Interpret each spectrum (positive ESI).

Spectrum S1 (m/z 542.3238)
104.108 ... 342
104.127 ... 77
105.072 ... 77
105.112 ... 83
118.096 ... 80
124.998 ... 70
136.077 ... 67
138.139 ... 93
159.117 ... 70 = C12H15+
184.074 ... 999 = C5H15NO4P+
185.074 ... 192
210.005 ... 72
258.115 ... 70
259.139 ... 90
274.101 ... 71
295.072 ... 82 = C14H16O5P+
358.124 ... 77
423.254 ... 70 = C27H35O4+
451.127 ... 69
490.246 ... 70
524.317 ... 78
542.327 ... 183 = precursor
ID: [M+H]+ of LPC 20:5, C28H48NO7P (rule-based lipid annotation). Double-bond position and branching are not determined. Retention time: 352 s.

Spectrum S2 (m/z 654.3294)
107.967 ... 102
115.965 ... 85
131.083 ... 107
145.110 ... 94
147.122 ... 91
257.941 ... 88
313.208 ... 86
337.029 ... 102
337.099 ... 295
388.270 ... 90
393.088 ... 219
393.170 ... 102
402.260 ... 88
506.276 ... 103
525.183 ... 349 = C20H30N4NaO11+
535.276 ... 94
581.244 ... 999 = C24H38N4NaO11+
582.243 ... 262
637.306 ... 539 = C28H46N4NaO11+
638.311 ... 421 = C28H47N4NaO11+•
639.308 ... 103
640.314 ... 83
ID: Ion C28H49N5NaO11+; neutral C28H49N5O11, RDBE 7; structure open. Retention time: 481 s.

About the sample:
Organism listed for the study: Porites
MS platform: maXis
Study design: Metabolomics of coral and algal interface samples, with Porites coral listed as the organism. Blanks and pooled QC runs are included.
This injection: method: maXis QTOF
Dataset: Coral Interface Metabolomics
